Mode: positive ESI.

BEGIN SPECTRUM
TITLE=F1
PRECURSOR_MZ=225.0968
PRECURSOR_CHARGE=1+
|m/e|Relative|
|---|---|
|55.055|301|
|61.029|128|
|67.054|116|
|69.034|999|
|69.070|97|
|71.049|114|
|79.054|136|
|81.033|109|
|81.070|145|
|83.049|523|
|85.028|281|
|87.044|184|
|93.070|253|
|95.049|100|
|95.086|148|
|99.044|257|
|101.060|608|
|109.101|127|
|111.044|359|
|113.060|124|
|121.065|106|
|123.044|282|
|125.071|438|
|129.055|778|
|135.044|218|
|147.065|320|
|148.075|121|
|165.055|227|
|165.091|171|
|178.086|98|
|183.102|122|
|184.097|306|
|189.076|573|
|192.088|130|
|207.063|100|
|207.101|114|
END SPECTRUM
Likely formula C8H16O7 ([M+H]+, ion C8H17O7+). Confidence 0.99. Elutes at 22 s.
Peaks: 189.076: C8H13O5+ (loss of 2 H2O); 147.065: C6H11O4+ (loss of C2H6O3); 135.044: C8H7O2+ (loss of H10O5); 129.055: C6H9O3+ (loss of C2H8O4); 123.044: C7H7O2+; 113.060: C6H9O2+; 111.044: C6H7O2+; 101.060: C5H9O2+; 99.044: C5H7O2+; 95.086: C7H11+; 95.049: C6H7O+; 93.070: C7H9+; 87.044: C4H7O2+; 85.028: C4H5O2+; 83.049: C5H7O+; 81.070: C6H9+; 81.033: C5H5O+; 79.054: C6H7+; 71.049: C4H7O+; 69.070: C5H9+; 69.034: C4H5O+; 67.054: C5H7+; 61.029: C2H5O2+; 55.055: C4H7+

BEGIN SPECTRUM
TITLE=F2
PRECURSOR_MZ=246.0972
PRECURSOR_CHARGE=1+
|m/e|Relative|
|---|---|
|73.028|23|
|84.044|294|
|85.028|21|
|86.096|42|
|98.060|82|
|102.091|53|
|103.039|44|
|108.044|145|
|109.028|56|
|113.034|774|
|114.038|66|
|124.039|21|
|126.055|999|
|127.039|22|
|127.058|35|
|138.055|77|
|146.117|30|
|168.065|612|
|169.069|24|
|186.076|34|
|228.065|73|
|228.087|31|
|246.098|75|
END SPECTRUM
Ion formula C10H16NO6+; adduct and structure open. Class: Organooxygen compounds. Confidence 1.00. Elutes at 23 s.
Peaks: 246.098: C10H16NO6+ precursor; 168.065: C8H10NO3+ (loss of C2H6O3); 138.055: C7H8NO2+; 126.055: C6H8NO2+; 109.028: C6H5O2+; 108.044: C6H6NO+; 103.039: C4H7O3+; 102.091: C5H12NO+; 98.060: C5H8NO+; 86.096: C5H12N+; 84.044: C4H6NO+

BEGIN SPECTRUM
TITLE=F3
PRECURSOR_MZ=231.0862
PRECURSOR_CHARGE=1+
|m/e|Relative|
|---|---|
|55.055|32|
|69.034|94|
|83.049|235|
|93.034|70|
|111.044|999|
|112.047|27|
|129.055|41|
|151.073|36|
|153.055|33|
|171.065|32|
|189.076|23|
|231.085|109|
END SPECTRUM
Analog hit: Quinic acid | O=C(O)C1(O)CC(O)C(O)C(O)C1 | [M+H-H2O]+ | delta +56.0262 | +C3H4O. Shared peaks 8, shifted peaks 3. That gives C10H15O6+. The scaffold is a hypothesis. Elutes at 25 s.
Peaks: 231.085: C10H15O6+ precursor; 171.065: C8H11O4+ (loss of C2H4O2); 153.055: C8H9O3+ (loss of C2H6O3); 129.055: C6H9O3+; 111.044: C6H7O2+; 93.034: C6H5O+; 83.049: C5H7O+; 69.034: C4H5O+; 55.055: C4H7+

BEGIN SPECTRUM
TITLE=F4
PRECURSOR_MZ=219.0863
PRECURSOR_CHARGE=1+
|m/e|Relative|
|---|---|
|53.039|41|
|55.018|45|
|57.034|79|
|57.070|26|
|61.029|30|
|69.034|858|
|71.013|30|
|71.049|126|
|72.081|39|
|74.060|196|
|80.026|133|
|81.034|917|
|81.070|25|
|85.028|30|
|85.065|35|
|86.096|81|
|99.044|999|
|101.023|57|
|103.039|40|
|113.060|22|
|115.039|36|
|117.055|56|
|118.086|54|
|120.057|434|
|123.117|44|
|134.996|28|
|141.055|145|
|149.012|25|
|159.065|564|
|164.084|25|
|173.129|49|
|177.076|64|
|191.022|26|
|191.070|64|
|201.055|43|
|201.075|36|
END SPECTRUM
Likely formula C9H14O6 ([M+H]+, ion C9H15O6+). Confidence 0.96. Elutes at 25 s.
Peaks: 177.076: C7H13O5+ (loss of C2H2O); 159.065: C7H11O4+ (loss of C2H4O2); 141.055: C7H9O3+ (loss of C2H6O3); 120.057: C8H8O+•; 117.055: C5H9O3+; 103.039: C4H7O3+; 101.023: C4H5O3+; 99.044: C5H7O2+; 81.034: C5H5O+; 80.026: C5H4O+•; 71.049: C4H7O+; 69.034: C4H5O+; 57.034: C3H5O+; 55.018: C3H3O+; 53.039: C4H5+

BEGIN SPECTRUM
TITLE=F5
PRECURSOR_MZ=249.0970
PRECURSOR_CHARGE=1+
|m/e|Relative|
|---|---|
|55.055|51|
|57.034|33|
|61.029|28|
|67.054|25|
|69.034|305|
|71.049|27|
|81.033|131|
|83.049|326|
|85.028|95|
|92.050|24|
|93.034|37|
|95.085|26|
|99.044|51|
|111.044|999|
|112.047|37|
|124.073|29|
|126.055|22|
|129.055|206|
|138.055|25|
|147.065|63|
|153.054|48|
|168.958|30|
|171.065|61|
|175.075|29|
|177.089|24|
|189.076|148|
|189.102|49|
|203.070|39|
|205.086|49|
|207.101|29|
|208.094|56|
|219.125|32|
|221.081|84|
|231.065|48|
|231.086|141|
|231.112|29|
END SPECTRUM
Likely formula C10H16O7 ([M+H]+, ion C10H17O7+). Confidence 0.98. Elutes at 27 s.
Peaks: 231.086: C10H15O6+ (loss of H2O); 189.076: C8H13O5+ (loss of C2H4O2); 171.065: C8H11O4+ (loss of C2H6O3); 153.054: C8H9O3+ (loss of C2H8O4); 147.065: C6H11O4+; 129.055: C6H9O3+; 111.044: C6H7O2+; 99.044: C5H7O2+; 85.028: C4H5O2+; 83.049: C5H7O+; 81.033: C5H5O+; 69.034: C4H5O+; 55.055: C4H7+

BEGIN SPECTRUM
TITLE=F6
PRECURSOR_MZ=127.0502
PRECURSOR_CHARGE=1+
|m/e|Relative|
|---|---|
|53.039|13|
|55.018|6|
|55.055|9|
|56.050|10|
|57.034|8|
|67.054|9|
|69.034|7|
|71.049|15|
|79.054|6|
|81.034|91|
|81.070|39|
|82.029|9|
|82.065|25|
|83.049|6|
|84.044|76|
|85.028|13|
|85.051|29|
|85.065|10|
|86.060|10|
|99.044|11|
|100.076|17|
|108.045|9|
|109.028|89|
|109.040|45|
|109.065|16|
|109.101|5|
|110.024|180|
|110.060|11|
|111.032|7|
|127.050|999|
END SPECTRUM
Likely formula C5H6N2O2 ([M+H]+, ion C5H7N2O2+). Confidence 0.99. Elutes at 31 s.
Ranked candidates for C5H6N2O2 [M+H]+: Thymine, Cc1cnc(O)nc1O, p=0.15; other, p=0.85
Peaks: 127.050: C5H7N2O2+ precursor; 110.024: C5H4NO2+ (loss of NH3); 109.040: C5H5N2O+ (loss of H2O); 85.028: C4H5O2+ (loss of CH2N2); 84.044: C4H6NO+ (loss of HNCO); 82.029: C4H4NO+ (loss of CH3NO); 71.049: C4H7O+ (loss of CN2O); 57.034: C3H5O+ (loss of C2H2N2O); 56.050: C3H6N+ (loss of C2HNO2); 55.055: C4H7+ (loss of CN2O2); 53.039: C4H5+ (loss of CH2N2O2)

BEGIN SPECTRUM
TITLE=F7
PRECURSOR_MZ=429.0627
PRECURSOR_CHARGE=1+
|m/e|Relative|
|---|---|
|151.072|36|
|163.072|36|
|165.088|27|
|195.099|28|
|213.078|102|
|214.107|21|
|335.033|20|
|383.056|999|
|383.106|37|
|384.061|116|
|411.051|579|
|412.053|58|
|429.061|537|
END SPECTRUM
Precursor ion composition C17H11ClFN8O3+; no structure assigned. Elutes at 130 s.
Peaks: 429.061: C17H11ClFN8O3+ precursor; 411.051: C17H9ClFN8O2+ (loss of H2O); 383.056: C16H9ClFN8O+ (loss of CH2O2)

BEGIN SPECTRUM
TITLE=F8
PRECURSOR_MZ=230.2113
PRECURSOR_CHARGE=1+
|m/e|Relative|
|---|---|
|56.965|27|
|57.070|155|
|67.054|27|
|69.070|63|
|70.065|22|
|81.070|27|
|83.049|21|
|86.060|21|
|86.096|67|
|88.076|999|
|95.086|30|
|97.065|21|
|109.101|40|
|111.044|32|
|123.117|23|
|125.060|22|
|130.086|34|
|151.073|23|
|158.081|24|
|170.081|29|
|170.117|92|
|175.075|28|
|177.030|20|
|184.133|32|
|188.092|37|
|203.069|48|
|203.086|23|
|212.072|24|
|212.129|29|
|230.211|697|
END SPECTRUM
Ion formula C13H28NO2+; adduct and structure open. Confidence 0.94. Elutes at 156 s.
Peaks: 230.211: C13H28NO2+ precursor; 69.070: C5H9+; 57.070: C4H9+

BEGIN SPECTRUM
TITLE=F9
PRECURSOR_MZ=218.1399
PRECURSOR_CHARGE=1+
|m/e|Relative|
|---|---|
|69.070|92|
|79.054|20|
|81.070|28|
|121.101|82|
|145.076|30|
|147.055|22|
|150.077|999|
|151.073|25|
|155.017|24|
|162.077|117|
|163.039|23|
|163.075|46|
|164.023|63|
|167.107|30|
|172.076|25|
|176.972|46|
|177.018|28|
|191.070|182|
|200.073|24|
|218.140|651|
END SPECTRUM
Likely formula C11H15N5 ([M+H]+, ion C11H16N5+). Confidence 0.92. Elutes at 166 s.
Ranked candidates for C11H15N5 [M+H]+: 9-methyl-N-(3-methylbut-2-enyl)purin-6-amine, CC(C)=CCNc1ncnc2c1ncn2C, p=0.18; N-methyl-N-(3-methylbut-2-enyl)-7H-purin-6-amine, CC(C)=CCN(C)c1ncnc2nc[nH]c12, p=0.10; CC(C)=CCNc1ncnc2c1cnn2C, p=0.07; 7-methyl-N-(3-methylbut-2-enyl)purin-6-amine, CC(C)=CCNc1ncnc2ncn(C)c12, p=0.06; other, p=0.59
Peaks: 218.140: C11H16N5+ precursor; 162.077: C7H8N5+ (loss of C4H8); 150.077: C6H8N5+ (loss of C5H8); 69.070: C5H9+

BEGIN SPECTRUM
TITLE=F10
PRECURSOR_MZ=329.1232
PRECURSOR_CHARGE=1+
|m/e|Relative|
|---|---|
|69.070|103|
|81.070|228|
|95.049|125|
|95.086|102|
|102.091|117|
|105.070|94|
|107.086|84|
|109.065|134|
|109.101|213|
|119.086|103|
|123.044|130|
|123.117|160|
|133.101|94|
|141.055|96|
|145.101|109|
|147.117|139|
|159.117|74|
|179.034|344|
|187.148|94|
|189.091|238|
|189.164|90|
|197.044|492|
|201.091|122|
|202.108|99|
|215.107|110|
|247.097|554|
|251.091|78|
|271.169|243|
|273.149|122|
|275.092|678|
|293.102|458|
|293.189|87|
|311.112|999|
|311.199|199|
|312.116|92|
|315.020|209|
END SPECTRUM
Likely formula C15H20O8 ([M+H]+, ion C15H21O8+). Confidence 0.94. Elutes at 224 s.
Peaks: 311.112: C15H19O7+ (loss of H2O); 293.102: C15H17O6+ (loss of 2 H2O); 275.092: C15H15O5+ (loss of 3 H2O); 251.091: C13H15O5+ (loss of C2H6O3); 247.097: C14H15O4+ (loss of CH6O4); 215.107: C14H15O2+; 201.091: C13H13O2+; 197.044: C9H9O5+; 189.091: C12H13O2+; 179.034: C9H7O4+; 159.117: C12H15+; 147.117: C11H15+; 145.101: C11H13+; 141.055: C7H9O3+; 133.101: C10H13+; 123.117: C9H15+; 123.044: C7H7O2+; 119.086: C9H11+; 109.101: C8H13+; 109.065: C7H9O+; 107.086: C8H11+; 105.070: C8H9+; 95.086: C7H11+; 95.049: C6H7O+; 81.070: C6H9+; 69.070: C5H9+

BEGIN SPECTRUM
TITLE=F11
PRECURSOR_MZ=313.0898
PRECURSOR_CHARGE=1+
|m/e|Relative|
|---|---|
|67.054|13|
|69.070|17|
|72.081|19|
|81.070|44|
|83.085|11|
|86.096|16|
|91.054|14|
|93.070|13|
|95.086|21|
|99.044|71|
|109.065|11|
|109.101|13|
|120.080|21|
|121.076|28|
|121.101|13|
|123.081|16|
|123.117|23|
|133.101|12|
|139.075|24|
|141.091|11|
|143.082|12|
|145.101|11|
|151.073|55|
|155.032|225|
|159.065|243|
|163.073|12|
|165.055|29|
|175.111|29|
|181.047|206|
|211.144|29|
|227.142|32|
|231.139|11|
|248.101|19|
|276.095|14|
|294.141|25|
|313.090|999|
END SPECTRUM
Likely formula C12H18O8 ([M+Na]+, ion C12H18NaO8+). Confidence 0.97. Elutes at 226 s.
Peaks: 313.090: C12H18NaO8+ precursor; 181.047: C7H10NaO4+; 165.055: C9H9O3+; 163.073: C8H12NaO2+; 159.065: C7H11O4+; 155.032: C5H8NaO4+; 151.073: C7H12NaO2+; 141.091: C8H13O2+; 139.075: C8H11O2+; 133.101: C10H13+; 123.117: C9H15+; 123.081: C8H11O+; 109.101: C8H13+; 109.065: C7H9O+; 99.044: C5H7O2+; 95.086: C7H11+; 93.070: C7H9+; 91.054: C7H7+; 83.085: C6H11+; 81.070: C6H9+; 69.070: C5H9+; 67.054: C5H7+

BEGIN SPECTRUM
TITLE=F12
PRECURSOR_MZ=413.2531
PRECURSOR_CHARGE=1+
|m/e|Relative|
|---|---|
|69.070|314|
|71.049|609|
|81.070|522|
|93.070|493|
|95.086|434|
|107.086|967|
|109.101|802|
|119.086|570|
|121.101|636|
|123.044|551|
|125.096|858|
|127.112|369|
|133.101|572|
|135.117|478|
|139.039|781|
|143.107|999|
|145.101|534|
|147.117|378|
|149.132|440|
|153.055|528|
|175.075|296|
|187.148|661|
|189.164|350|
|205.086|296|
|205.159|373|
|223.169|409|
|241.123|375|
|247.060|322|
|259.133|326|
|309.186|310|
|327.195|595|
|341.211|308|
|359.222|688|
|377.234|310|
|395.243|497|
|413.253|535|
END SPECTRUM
Ion formula C22H37O7+; adduct and structure open. Class: Prenol lipids. Confidence 0.98. Elutes at 229 s.
Peaks: 413.253: C22H37O7+ precursor; 395.243: C22H35O6+ (loss of H2O); 359.222: C22H31O4+ (loss of 3 H2O); 341.211: C22H29O3+ (loss of H8O4); 327.195: C21H27O3+ (loss of CH10O4); 309.186: C21H25O2+; 223.169: C14H23O2+; 205.159: C14H21O+; 205.086: C12H13O3+; 189.164: C14H21+; 187.148: C14H19+; 175.075: C11H11O2+; 153.055: C8H9O3+; 149.132: C11H17+; 147.117: C11H15+; 145.101: C11H13+; 143.107: C8H15O2+; 139.039: C7H7O3+; 135.117: C10H15+; 133.101: C10H13+; 127.112: C8H15O+; 125.096: C8H13O+; 123.044: C7H7O2+; 119.086: C9H11+; 109.101: C8H13+; 107.086: C8H11+; 95.086: C7H11+; 93.070: C7H9+; 81.070: C6H9+; 71.049: C4H7O+; 69.070: C5H9+

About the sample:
Sample origin: Alternaria
Instrument: Q Exactive
Preparation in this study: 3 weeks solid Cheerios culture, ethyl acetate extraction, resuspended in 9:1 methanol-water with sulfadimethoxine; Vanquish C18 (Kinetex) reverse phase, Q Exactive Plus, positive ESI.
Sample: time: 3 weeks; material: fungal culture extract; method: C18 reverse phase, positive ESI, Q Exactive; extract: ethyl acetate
Data set: Chemical and Genetic Fungal Diversity
